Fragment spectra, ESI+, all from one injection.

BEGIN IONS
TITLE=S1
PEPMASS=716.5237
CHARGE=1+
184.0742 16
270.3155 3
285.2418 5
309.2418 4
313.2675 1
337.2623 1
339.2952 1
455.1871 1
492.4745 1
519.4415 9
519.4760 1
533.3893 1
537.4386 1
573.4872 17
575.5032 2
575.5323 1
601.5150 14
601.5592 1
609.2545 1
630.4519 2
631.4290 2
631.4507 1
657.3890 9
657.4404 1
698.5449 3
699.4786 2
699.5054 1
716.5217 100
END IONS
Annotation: Peaks explained: 573.4872 C37H65O4+, 184.0742 C5H15NO4P+. Formula only (level 4): ion C39H75NO8P+; adduct uncertain. tR 5.4 min.

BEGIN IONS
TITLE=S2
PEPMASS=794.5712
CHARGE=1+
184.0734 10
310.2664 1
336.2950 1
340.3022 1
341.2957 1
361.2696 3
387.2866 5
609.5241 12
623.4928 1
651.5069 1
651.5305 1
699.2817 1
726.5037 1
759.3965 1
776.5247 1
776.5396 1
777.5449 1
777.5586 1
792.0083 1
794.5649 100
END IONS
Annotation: Fragments: 777.5449 C45H78O8P+, 726.5037 C40H73NO8P+, 340.3022 C24H38N+, 184.0734 C5H15NO4P+. Formula only (level 4): ion C45H81NO8P+; adduct uncertain. tR 5.5 min.

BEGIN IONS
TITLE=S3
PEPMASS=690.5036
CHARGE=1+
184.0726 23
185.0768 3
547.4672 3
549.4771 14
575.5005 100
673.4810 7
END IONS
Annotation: The ion is C37H73NO8P+. Likely class: Glycerophospholipids. (p = 0.98). tR 5.7 min.

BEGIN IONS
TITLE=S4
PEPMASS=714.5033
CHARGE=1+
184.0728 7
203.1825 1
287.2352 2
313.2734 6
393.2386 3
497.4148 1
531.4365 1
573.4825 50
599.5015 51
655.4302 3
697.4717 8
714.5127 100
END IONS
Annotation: Fragments: 313.2734 C19H37O3+, 184.0728 C5H15NO4P+. The ion is C39H73NO8P+. Likely class: Glycerophospholipids. (p = 0.95). tR 5.7 min.

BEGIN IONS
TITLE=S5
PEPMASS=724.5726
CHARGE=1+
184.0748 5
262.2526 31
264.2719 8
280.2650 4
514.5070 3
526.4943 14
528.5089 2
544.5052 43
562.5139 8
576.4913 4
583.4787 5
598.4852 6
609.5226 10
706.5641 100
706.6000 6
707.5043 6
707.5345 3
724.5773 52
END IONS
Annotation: Likely formula C42H77NO8 ([M+H]+, ion C42H78NO8+). Likely class: Sphingolipids. (p = 0.91). tR 5.7 min.

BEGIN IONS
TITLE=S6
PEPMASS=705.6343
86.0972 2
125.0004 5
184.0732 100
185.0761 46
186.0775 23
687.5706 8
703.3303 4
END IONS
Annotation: No annotation. tR 5.9 min.

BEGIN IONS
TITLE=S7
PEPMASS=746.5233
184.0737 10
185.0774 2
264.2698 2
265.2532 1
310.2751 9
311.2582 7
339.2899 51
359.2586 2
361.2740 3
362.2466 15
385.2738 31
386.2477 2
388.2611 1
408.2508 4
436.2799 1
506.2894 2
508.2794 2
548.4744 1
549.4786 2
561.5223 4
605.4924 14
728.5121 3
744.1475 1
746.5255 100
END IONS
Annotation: No annotation. tR 6.0 min.

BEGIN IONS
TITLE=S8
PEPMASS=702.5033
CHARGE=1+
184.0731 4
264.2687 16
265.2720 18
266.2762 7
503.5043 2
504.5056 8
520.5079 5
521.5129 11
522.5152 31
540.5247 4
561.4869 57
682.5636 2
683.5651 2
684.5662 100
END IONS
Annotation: PE 33:2, C38H72NO8P, [M+H]+; phosphatidylethanolamine by its class-specific fragments. tR 6.0 min.

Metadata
Source: Mus musculus
Sample metadata: material: sciatic nerve; health: diabetic; enos background: +/+; genotype: db/db
Dataset: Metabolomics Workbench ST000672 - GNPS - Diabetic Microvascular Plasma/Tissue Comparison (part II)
Tags: Metabolomics Workbench, ST000672, MS analysis
Repository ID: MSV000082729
